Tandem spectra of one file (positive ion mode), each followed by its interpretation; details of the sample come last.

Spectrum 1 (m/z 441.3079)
'86.0965' '100' "C5H12N+", '213.1598' '64' "C11H21N2O2+", '116.0706' '54' "C5H10NO2+", '185.1649' '51' "C10H21N2O+", '229.1547' '37' "C11H21N2O3+", '70.0655' '35' "C4H8N+", '72.0811' '24' "C4H10N+", '120.0808' '15' "C8H10N+", '98.0600' '13' "C5H8NO+", '84.0809' '13' "C5H10N+"
What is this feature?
C22H41N4O5+; most likely C22H40N4O5 as [M+H]+. No structure assigned. Estimated probability 0.98. Retention time: 2.6 min.

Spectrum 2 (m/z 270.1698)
'252.1591' '100' "C14H22NO3+ (H2O lost)", '270.1689' '84' "C14H24NO4+ (precursor)", '158.1177' '38' "C8H16NO2+", '84.0809' '18' "C5H10N+", '253.1613' '14', '86.0965' '14' "C5H12N+", '81.0700' '13' "C6H9+", '95.0856' '13' "C7H11+", '107.0492' '12' "C7H7O+", '93.0700' '12' "C7H9+"
Which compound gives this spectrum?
Ion formula C14H24NO4+; adduct and structure open. Estimated probability 0.99. Retention time: 2.6 min.

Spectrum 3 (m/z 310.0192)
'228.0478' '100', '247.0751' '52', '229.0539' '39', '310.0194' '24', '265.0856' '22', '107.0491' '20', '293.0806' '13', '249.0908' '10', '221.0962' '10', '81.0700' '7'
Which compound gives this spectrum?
No confident match or formula. Retention time: 2.6 min.

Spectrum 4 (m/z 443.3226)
'86.0965' '100' "C5H12N+", '72.0811' '89' "C4H10N+", '185.1648' '56' "C10H21N2O+", '213.1597' '50' "C11H21N2O2+", '231.1704' '39' "C11H23N2O3+", '95.0491' '16' "C6H7O+", '171.1492' '16' "C9H19N2O+", '120.0808' '15' "C8H10N+", '136.0757' '15' "C8H10NO+", '199.1439' '14' "C10H19N2O2+"
Best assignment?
C22H43N4O5+; most likely C22H42N4O5 as [M+H]+. No structure assigned. Class: Polypeptides. Estimated probability 0.98. Retention time: 2.6 min.

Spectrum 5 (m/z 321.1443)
'285.1229' '100' "C16H17N2O3+ (2 H2O lost)", '133.0648' '30' "C9H9O+", '258.1116' '25' "C15H16NO3+ (CH5NO2 lost)", '303.1335' '20' "C16H19N2O4+ (H2O lost)", '196.0969' '19' "C10H14NO3+", '286.1279' '19', '257.1282' '18' "C15H17N2O2+ (CH2O2 + H2O lost)", '243.1125' '18' "C14H15N2O2+ (C2H6O3 lost)", '146.0601' '15' "C9H8NO+", '86.0965' '12' "C5H12N+"
What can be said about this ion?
Best ion formula, uncertain: C16H21N2O5+. Estimated probability 0.78. Retention time: 2.7 min.

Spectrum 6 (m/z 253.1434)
'121.0649' '100' "C8H9O+", '217.1226' '99' "C14H17O2+ (2 H2O lost)", '235.1331' '45' "C14H19O3+ (H2O lost)", '199.1119' '43' "C14H15O+ (3 H2O lost)", '81.0701' '34' "C6H9+", '109.0649' '31' "C7H9O+", '147.1169' '30' "C11H15+", '189.1274' '28' "C13H17O+ (CH2O2 + H2O lost)", '93.0700' '25' "C7H9+", '253.1429' '25' "C14H21O4+ (precursor)"
What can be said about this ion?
Ion formula C14H21O4+; adduct and structure open. Estimated probability 1.00. Retention time: 2.7 min.

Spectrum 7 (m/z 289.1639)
'217.1226' '100' "C14H17O2+ (H8O4 lost)", '235.1329' '78' "C14H19O3+ (3 H2O lost)", '121.0648' '73' "C8H9O+", '253.1432' '42' "C14H21O4+ (2 H2O lost)", '211.1329' '41' "C12H19O3+ (C2H6O3 lost)", '193.1224' '39' "C12H17O2+ (C2H8O4 lost)", '147.1169' '36' "C11H15+", '95.0856' '29' "C7H11+", '199.1117' '29' "C14H15O+ (H10O5 lost)", '175.1118' '29' "C12H15O+"
What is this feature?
C14H25O6+; most likely C14H24O6 as [M+H]+. No structure assigned. Estimated probability 0.99. Retention time: 2.7 min.
Possible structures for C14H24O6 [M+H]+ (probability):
- 3,10-dihydroxy-4,9-dimethyldodec-6-enedioic acid, CC(CC=CCC(C)C(O)CC(=O)O)C(O)CC(=O)O 30%
- something else 70%

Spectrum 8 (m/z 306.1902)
'235.1329' '100' "C14H19O3+ (H9NO3 lost)", '217.1225' '100' "C14H17O2+ (H11NO4 lost)", '180.1019' '72', '253.1431' '67' "C14H21O4+ (2 H2O + NH3 lost)", '121.0648' '64' "C8H9O+", '211.1329' '45' "C12H19O3+ (C2H9NO3 lost)", '193.1222' '38' "C12H17O2+", '147.1169' '33' "C11H15+", '95.0856' '32' "C7H11+", '199.1118' '28'
Identity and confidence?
C14H28NO6+; most likely C14H24O6 as [M+NH4]+. No structure assigned. Estimated probability 0.99. Retention time: 2.7 min.
Possible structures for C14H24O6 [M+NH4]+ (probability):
- 3,10-dihydroxy-4,9-dimethyldodec-6-enedioic acid, CC(CC=CCC(C)C(O)CC(=O)O)C(O)CC(=O)O 29%
- something else 71%

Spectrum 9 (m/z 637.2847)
'287.1384' '100' "C16H19N2O3+", '140.0706' '86' "C7H10NO2+", '148.0757' '81' "C9H10NO+", '86.0966' '58' "C5H12N+", '327.1336' '53' "C18H19N2O4+", '70.0655' '44' "C4H8N+", '72.0811' '32' "C4H10N+", '289.1540' '31' "C16H21N2O3+", '84.0808' '24' "C5H10N+", '468.2126' '23' "C25H30N3O6+"
Identity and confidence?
C33H41N4O9+; most likely C33H40N4O9 as [M+H]+. No structure assigned. Class: Tetrapyrroles and derivatives. Estimated probability 0.92. Retention time: 2.7 min.

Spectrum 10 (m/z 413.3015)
'120.0808' '100' "C8H10N+", '72.0811' '99' "C4H10N+", '395.2901' '68' "C22H39N2O4+ (H2O lost)", '70.0655' '55' "C4H8N+", '413.3022' '43' "C22H41N2O5+ (precursor)", '219.1499' '35' "C13H19N2O+", '86.0966' '31' "C5H12N+", '377.2806' '28' "C22H37N2O3+ (2 H2O lost)", '84.0810' '23' "C5H10N+", '396.2941' '17'
Identity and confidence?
C22H41N2O5+; most likely C22H40N2O5 as [M+H]+. No structure assigned. Estimated probability 0.96. Retention time: 2.7 min.
Possible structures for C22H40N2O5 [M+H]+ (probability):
- CCCCCC(O)C=CC1OC(O)CC(O)C1CC=CCC(=O)NCCCCN (in silico) 9%
- CCCCCC(O)C=CC1C(O)CC(O)C1CC(=O)CCC(=O)NCCCCN (in silico) 5%
- something else 86%

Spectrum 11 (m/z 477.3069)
'72.0811' '100' "C4H10N+", '86.0966' '79' "C5H12N+", '185.1649' '65' "C10H21N2O+", '213.1599' '62' "C11H21N2O2+", '265.1545' '43' "C14H21N2O3+", '166.0863' '20' "C9H12NO2+", '312.2273' '9' "C16H30N3O3+", '171.1492' '9' "C9H19N2O+", '70.0655' '8' "C4H8N+", '120.0808' '8' "C8H10N+"
What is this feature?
C25H41N4O5+; most likely C25H40N4O5 as [M+H]+. No structure assigned. Class: Polypeptides. Estimated probability 0.99. Retention time: 2.8 min.
Possible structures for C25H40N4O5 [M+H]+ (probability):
- CCC(C)C(N)C(=O)NC(C(=O)NC(C(=O)NC(Cc1ccccc1)C(=O)O)C(C)C)C(C)C (in silico) 19%
- CC(C)CC(N)C(=O)NC(C(=O)NC(C(=O)NC(Cc1ccccc1)C(=O)O)C(C)C)C(C)C (in silico) 3%
- something else 78%

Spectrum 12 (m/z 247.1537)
'229.1434' '100' "C12H21O4+ (H2O lost)", '147.1168' '73' "C11H15+", '165.1274' '36' "C11H17O+ (CH6O4 lost)", '175.1118' '19' "C12H15O+ (H8O4 lost)", '123.1168' '18' "C9H15+", '81.0700' '17' "C6H9+", '230.1469' '15', '193.1222' '14' "C12H17O2+ (3 H2O lost)", '157.1012' '13' "C12H13+ (H10O5 lost)", '105.0699' '11' "C8H9+"
Identity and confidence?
C12H23O5+; most likely C12H22O5 as [M+H]+. No structure assigned. Estimated probability 0.99. Retention time: 2.8 min.
Possible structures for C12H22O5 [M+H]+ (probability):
- 3-hydroxydodecanedioic acid, O=C(O)CCCCCCCCC(O)CC(=O)O 30%
- 6-hydroxydodecanedioic acid, O=C(O)CCCCCC(O)CCCCC(=O)O 8%
- 5-hydroxydodecanedioic acid, O=C(O)CCCCCCC(O)CCCC(=O)O 5%
- something else 57%

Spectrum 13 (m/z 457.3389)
'86.0966' '100' "C5H12N+", '185.1649' '36' "C10H21N2O+", '213.1599' '31' "C11H21N2O2+", '245.1860' '26' "C12H25N2O3+", '72.0811' '12' "C4H10N+", '87.0999' '5', '214.1633' '4', '246.1892' '4', '186.1683' '3', '326.2432' '3'
Annotation?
C23H45N4O5+; most likely C23H44N4O5 as [M+H]+. No structure assigned. Estimated probability 1.00. Retention time: 2.8 min.

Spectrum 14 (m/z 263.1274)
'139.0754' '100' "C8H11O2+", '263.1272' '68' "C15H19O4+ (precursor)", '217.1222' '64' "C14H17O2+ (CH2O2 lost)", '93.0700' '59' "C7H9+", '127.0755' '46' "C7H11O2+", '245.1171' '42' "C15H17O3+ (H2O lost)", '91.0543' '38' "C7H7+", '137.0597' '38' "C8H9O2+", '111.0805' '34' "C7H11O+", '125.0599' '34' "C7H9O2+"
Annotation?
Precursor ion composition C15H19O4+; no structure assigned. Retention time: 2.9 min.

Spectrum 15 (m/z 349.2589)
'277.2159' '100' "C18H29O2+ (H8O4 lost)", '224.0919' '98', '135.1169' '46' "C10H15+", '81.0701' '42' "C6H9+", '121.1012' '37', '295.2263' '34' "C18H31O3+ (3 H2O lost)", '95.0856' '34' "C7H11+", '107.0856' '29' "C8H11+", '164.0707' '28', '93.0700' '28' "C7H9+"
Which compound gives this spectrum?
C18H37O6+; most likely C18H36O6 as [M+H]+. No structure assigned. Class: Fatty Acyls. Estimated probability 0.97. Retention time: 2.9 min.
Possible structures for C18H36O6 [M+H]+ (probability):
- 9,10,12,13-Tetrahydroxyoctadecanoic acid, CCCCCC(O)C(O)CC(O)C(O)CCCCCCCC(=O)O 19%
- O=C(O)CCCCCCCC(O)CCC(O)C(O)CCCCCO (in silico) 5%
- something else 76%

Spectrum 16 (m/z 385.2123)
'220.1335' '100' "C13H18NO2+", '237.1598' '71' "C13H21N2O2+", '72.0811' '48' "C4H10N+", '385.2144' '32' "C22H29N2O4+ (precursor)", '149.0598' '27' "C9H9O2+", '221.1367' '15', '121.0648' '15' "C8H9O+", '238.1631' '10', '219.1496' '5' "C13H19N2O+", '150.0633' '3'
Best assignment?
Ion formula C22H29N2O4+; adduct and structure open. Estimated probability 0.98. Retention time: 2.9 min.

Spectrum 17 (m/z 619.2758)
'140.0706' '100' "C7H10NO2+", '148.0757' '95' "C9H10NO+", '287.1385' '89' "C16H19N2O3+", '289.1541' '55' "C16H21N2O3+", '122.0600' '22' "C7H8NO+", '288.1421' '15', '434.2073' '13' "C25H28N3O4+", '290.1574' '9', '86.0965' '9' "C5H12N+", '229.1338' '8' "C14H17N2O+"
Which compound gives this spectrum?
C33H39N4O8+; most likely C33H38N4O8 as [M+H]+. No structure assigned. Class: Tetrapyrroles and derivatives. Estimated probability 0.92. Retention time: 2.9 min.
Possible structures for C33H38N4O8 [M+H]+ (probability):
- C=CC1=C(C)C(Cc2[nH]c(C3c4[nH]c(CC5NC(=O)C(C)=C5CCO)c(C)c4C(=O)C3C(=O)O)c(CCC(=O)O)c2C)NC1=O (in silico) 19%
- something else 81%

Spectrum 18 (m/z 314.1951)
'314.1954' '100' "C16H28NO5+ (precursor)", '296.1851' '76' "C16H26NO4+ (H2O lost)", '184.1333' '54' "C10H18NO2+", '149.0598' '48' "C9H9O2+", '107.0492' '45' "C7H7O+", '86.0965' '26' "C5H12N+", '297.1873' '18', '81.0701' '17' "C6H9+", '84.0810' '15' "C5H10N+", '95.0856' '15' "C7H11+"
What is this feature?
Ion formula C16H28NO5+; adduct and structure open. Estimated probability 0.92. Retention time: 3.0 min.

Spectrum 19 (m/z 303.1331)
'257.1284' '100' "C15H17N2O2+ (CH2O2 lost)", '180.1019' '62' "C10H14NO2+", '285.1229' '23' "C16H17N2O3+ (H2O lost)", '229.1337' '17' "C14H17N2O+ (C2H2O3 lost)", '303.1341' '16' "C16H19N2O4+ (precursor)", '124.0758' '15' "C7H10NO+", '258.1120' '14' "C15H16NO3+ (CH3NO lost)", '258.1326' '14', '121.1012' '11', '243.1129' '9' "C14H15N2O2+ (C2H4O2 lost)"
Best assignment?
Ion formula C16H19N2O4+; adduct and structure open. Estimated probability 0.99. Retention time: 3.0 min.

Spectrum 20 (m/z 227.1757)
'86.0966' '100' "C5H12N+", '227.1757' '60' "C12H23N2O2+ (precursor)", '182.1540' '32' "C11H20NO+ (CH3NO lost)", '114.0914' '14' "C6H12NO+", '154.1590' '13' "C10H20N+ (C2H3NO2 lost)", '199.1805' '13' "C11H23N2O+ (CO lost)", '121.1013' '7', '87.0998' '5', '183.1578' '4', '163.1119' '4'
Identity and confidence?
Ion formula C12H23N2O2+; adduct and structure open. Class: Carboxylic acids and derivatives. Estimated probability 1.00. Retention time: 3.0 min.

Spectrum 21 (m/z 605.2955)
'341.1497' '100' "C19H21N2O4+", '342.1537' '20', '86.0966' '15' "C5H12N+", '70.0655' '10' "C4H8N+", '481.2211' '8' "C28H33O7+", '433.1979' '8' "C22H29N2O7+", '72.0812' '5' "C4H10N+", '120.0808' '5' "C8H10N+", '116.0707' '5' "C5H10NO2+", '573.2733' '5' "C32H37N4O6+ (CH4O lost)"
Best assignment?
C33H41N4O7+; most likely C33H40N4O7 as [M+H]+. No structure assigned. Class: Tetrapyrroles and derivatives. Estimated probability 0.92. Retention time: 3.0 min.

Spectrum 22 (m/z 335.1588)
'257.1284' '100' "C15H17N2O2+ (C2H6O3 lost)", '303.1333' '49' "C16H19N2O4+ (CH4O lost)", '285.1229' '30' "C16H17N2O3+ (CH6O2 lost)", '258.1316' '18', '304.1365' '11', '229.1337' '10' "C14H17N2O+", '286.1261' '6', '259.1436' '5' "C15H19N2O2+ (C2H4O3 lost)", '243.1127' '5' "C14H15N2O2+ (C3H8O3 lost)", '210.1125' '5' "C11H16NO3+"
What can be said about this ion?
C17H23N2O5+; most likely C17H22N2O5 as [M+H]+. No structure assigned. Estimated probability 0.99. Retention time: 3.0 min.

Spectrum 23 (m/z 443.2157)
'177.0546' '100' "C10H9O3+", '267.1700' '35' "C14H23N2O3+", '145.0284' '23' "C9H5O2+", '250.1437' '11' "C14H20NO3+", '178.0579' '11', '72.0811' '9', '86.0965' '7', '268.1733' '6', '137.0596' '4', '84.0809' '4'
Best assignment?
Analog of Diferuloyl putrescine (COc1cc(C=CC(=O)NCCCCNC(=O)C=Cc2ccc(O)c(OC)c2)ccc1O); mass difference +2.0157, +H2. Formula C24H30N2O6, [M+H]+. Treat the relationship as a lead only. Retention time: 3.0 min.

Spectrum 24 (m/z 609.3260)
'359.1600' '100' "C19H23N2O5+", '466.2335' '90' "C26H32N3O5+", '86.0966' '60' "C5H12N+", '360.1654' '50' "C14H24N4O7+•", '467.2415' '43', '299.1380' '42' "C17H19N2O3+", '70.0655' '35' "C4H8N+", '485.2513' '29' "C28H37O7+", '120.0809' '27' "C8H10N+", '333.0625' '26' "C17H9N4O4+"
Identity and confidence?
C33H45N4O7+; most likely C33H44N4O7 as [M+H]+. No structure assigned. Class: Tetrapyrroles and derivatives. Estimated probability 0.93. Retention time: 3.0 min.

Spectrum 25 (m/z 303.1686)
'180.1020' '100' "C10H14NO2+", '150.0915' '37' "C9H12NO+", '124.0758' '23' "C7H10NO+", '178.0863' '23' "C10H12NO2+", '126.0913' '21' "C7H12NO+", '108.0808' '13' "C7H10N+", '121.1010' '13', '83.0856' '13' "C6H11+", '181.1052' '12', '136.0757' '11' "C8H10NO+"
Identity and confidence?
Ion formula C17H23N2O3+; adduct and structure open. Estimated probability 0.98. Retention time: 3.1 min.

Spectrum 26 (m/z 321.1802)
'168.1020' '100' "C9H14NO2+", '150.0914' '80' "C9H12NO+", '178.0863' '61' "C10H12NO2+", '108.0808' '56' "C7H10N+", '126.0913' '44' "C7H12NO+", '275.1751' '35' "C16H23N2O2+ (CH2O2 lost)", '196.0968' '31' "C10H14NO3+", '303.1696' '28' "C17H23N2O3+ (H2O lost)", '83.0857' '19' "C6H11+", '136.0757' '16' "C8H10NO+"
Identity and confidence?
C17H25N2O4+; most likely C17H24N2O4 as [M+H]+. No structure assigned. Estimated probability 0.92. Retention time: 3.1 min.

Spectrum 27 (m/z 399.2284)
'86.0965' '100' "C5H12N+", '251.1753' '83' "C14H23N2O2+", '234.1488' '38' "C14H20NO2+", '399.2294' '27' "C23H31N2O4+ (precursor)", '149.0598' '19' "C9H9O2+", '121.0648' '16' "C8H9O+", '252.1785' '12', '72.0811' '8' "C4H10N+", '103.1230' '5' "C5H15N2+", '69.0702' '5' "C5H9+"
What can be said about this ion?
C23H31N2O4+; most likely C23H30N2O4 as [M+H]+. No structure assigned. Class: Phenols. Estimated probability 0.98. Retention time: 3.1 min.

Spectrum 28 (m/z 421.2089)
'421.2098' '100' "C23H30N2NaO4+ (precursor)", '89.0598' '14', '109.1013' '9' "C8H13+", '81.0700' '9' "C6H9+", '95.0858' '9' "C7H11+", '133.0861' '8', '93.0699' '8' "C7H9+", '107.0856' '7' "C8H11+", '121.1011' '7', '84.0810' '7' "C5H10N+"
Best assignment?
C23H30N2NaO4+; most likely C23H30N2O4 as [M+Na]+. No structure assigned. Class: Phenols. Another ion of the same compound would help confirm this. Estimated probability 0.92. Retention time: 3.1 min.

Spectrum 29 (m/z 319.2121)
'95.0856' '100' "C7H11+", '247.1693' '84' "C16H23O2+ (H8O4 lost)", '81.0701' '83' "C6H9+", '201.1637' '80' "C15H21+", '237.1850' '76' "C15H25O2+ (CH6O4 lost)", '109.1013' '72' "C8H13+", '265.1796' '51' "C16H25O3+ (3 H2O lost)", '219.1746' '49' "C15H23O+", '121.1012' '44', '139.0753' '36' "C8H11O2+"
Annotation?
C16H31O6+; most likely C16H30O6 as [M+H]+. No structure assigned. Class: Fatty Acyls. Estimated probability 1.00. Retention time: 3.1 min.
Possible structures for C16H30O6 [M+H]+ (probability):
- 7,8-dihydroxyhexadecanedioic acid, O=C(O)CCCCCCCC(O)C(O)CCCCCC(=O)O 23%
- something else 77%

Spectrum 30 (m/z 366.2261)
'267.1740' '100' "C19H23O+ (CH9NO4 lost)", '331.1899' '42' "C20H27O4+ (H2O + NH3 lost)", '285.1843' '27' "C19H25O2+ (CH7NO3 lost)", '211.1119' '26', '268.1776' '22', '313.1793' '22' "C20H25O3+ (2 H2O + NH3 lost)", '273.1481' '16' "C17H21O3+ (C3H11NO2 lost)", '301.1431' '13', '245.1172' '13', '291.1224' '10'
Annotation?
C20H32NO5+; most likely C20H28O5 as [M+NH4]+. No structure assigned. Class: Prenol lipids. Estimated probability 0.91. Retention time: 3.2 min.

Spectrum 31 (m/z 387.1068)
'201.0546' '100' "C12H9O3+", '307.0960' '77' "C19H15O4+ (CH4O4 lost)", '351.0865' '74' "C20H15O6+ (2 H2O lost)", '325.1067' '70' "C19H17O5+ (CH2O3 lost)", '265.0855' '70' "C17H13O3+", '193.0495' '63' "C10H9O4+", '293.0801' '62' "C18H13O4+ (C2H6O4 lost)", '137.0599' '50' "C8H9O2+", '323.0913' '41' "C19H15O5+ (CH2O2 + H2O lost)", '237.0910' '31' "C16H13O2+"
Identity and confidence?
Formula only (level 4): C20H18O8, [M+H]+. Retention time: 3.2 min.

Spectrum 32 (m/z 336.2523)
'336.2534' '100' "C20H34NO3+ (precursor)", '95.0856' '11' "C7H11+", '121.1012' '9', '81.0701' '9' "C6H9+", '210.1125' '9' "C11H16NO3+", '292.2265' '8' "C18H30NO2+ (C2H4O lost)", '109.1012' '8' "C8H13+", '126.0915' '8', '124.0757' '7', '107.0855' '7' "C8H11+"
What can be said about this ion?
Ion formula C20H34NO3+; adduct and structure open. Estimated probability 1.00. Retention time: 3.2 min.

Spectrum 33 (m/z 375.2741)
'81.0701' '100' "C6H9+", '303.2314' '86' "C20H31O2+ (H8O4 lost)", '121.1013' '76', '95.0856' '75' "C7H11+", '109.1013' '69' "C8H13+", '135.1168' '63' "C10H15+", '123.1169' '60' "C9H15+", '321.2427' '59' "C20H33O3+ (3 H2O lost)", '107.0856' '57' "C8H11+", '137.1325' '50' "C10H17+"
Annotation?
C20H39O6+; most likely C20H38O6 as [M+H]+. No structure assigned. Estimated probability 0.81. Retention time: 3.3 min.

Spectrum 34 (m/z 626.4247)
'86.0966' '100' "C5H12N+", '115.0867' '51' "C5H11N2O+", '70.0654' '46' "C4H8N+", '227.1759' '44' "C12H23N2O2+", '626.4260' '39' "C30H56N7O7+ (precursor)", '199.1802' '31' "C11H23N2O+", '185.1288' '31' "C9H17N2O2+", '216.1341' '30' "C9H18N3O3+", '298.2116' '28' "C15H28N3O3+", '157.1334' '21' "C8H17N2O+"
What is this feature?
C30H56N7O7+; most likely C30H55N7O7 as [M+H]+. No structure assigned. Class: Carboxylic acids and derivatives. Estimated probability 0.97. Retention time: 3.3 min.

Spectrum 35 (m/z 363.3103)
'81.0701' '100' "C6H9+", '95.0855' '87' "C7H11+", '85.0650' '79' "C5H9O+", '109.1013' '56' "C8H13+", '111.0805' '56' "C7H11O+", '123.1169' '53' "C9H15+", '99.0805' '43' "C6H11O+", '335.2693' '39', '91.0543' '38' "C7H7+", '107.0855' '37' "C8H11+"
Which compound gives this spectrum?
C20H43O5+; most likely C20H42O5 as [M+H]+. No structure assigned. Estimated probability 0.91. Retention time: 3.3 min.

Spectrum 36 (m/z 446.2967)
'118.0863' '100' "C5H12NO2+", '150.0585' '44' "C5H12NO2S+", '133.0318' '30' "C5H9O2S+", '104.0529' '24' "C4H10NS+", '102.0550' '13' "C4H8NO2+", '95.0856' '9' "C7H11+", '136.0618' '8', '81.0701' '8' "C6H9+", '56.0500' '6' "C3H6N+", '109.1011' '6' "C8H13+"
What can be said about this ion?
C23H44NO5S+; most likely C23H43NO5S as [M+H]+. No structure assigned. Class: Carboxylic acids and derivatives. Estimated probability 0.90. Retention time: 3.3 min.

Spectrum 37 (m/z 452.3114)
'452.3122' '100' "C24H42N3O5+ (precursor)", '110.0713' '63' "C5H8N3+", '156.0770' '31' "C6H10N3O2+", '406.3067' '16' "C23H40N3O3+ (CH2O2 lost)", '107.0855' '8' "C8H11+", '95.0604' '7' "C5H7N2+", '81.0701' '7' "C6H9+", '411.2510' '7', '95.0856' '7' "C7H11+", '109.1012' '7' "C8H13+"
Best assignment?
C24H42N3O5+; most likely C24H41N3O5 as [M+H]+. No structure assigned. Estimated probability 0.83. Retention time: 3.5 min.
Possible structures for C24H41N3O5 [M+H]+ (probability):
- O=C(O)CCCCCCCCCCCCCCCCC(=O)NC(Cc1cnc[nH]1)C(=O)O (in silico) 14%
- O=C(CCCCCCCC1OC1CCCCCCCCO)NC(Cc1cnc[nH]1)C(=O)O (in silico) 6%
- something else 80%

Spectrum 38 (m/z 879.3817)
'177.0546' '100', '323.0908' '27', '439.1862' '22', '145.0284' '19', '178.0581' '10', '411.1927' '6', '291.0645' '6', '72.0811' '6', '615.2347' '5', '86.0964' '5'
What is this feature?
No confident match or formula. Retention time: 3.5 min.

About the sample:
Organism or sample type: Mus musculus
Instrument: Q Exactive
Study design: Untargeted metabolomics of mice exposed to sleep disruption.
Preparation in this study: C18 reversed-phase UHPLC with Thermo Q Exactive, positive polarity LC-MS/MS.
Treatment: sleep disruption (group not specified)
Strain: C57BL/6N
Method: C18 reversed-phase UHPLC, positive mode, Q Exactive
Project: ONR MouseStudy
Keywords: Sleep disruption
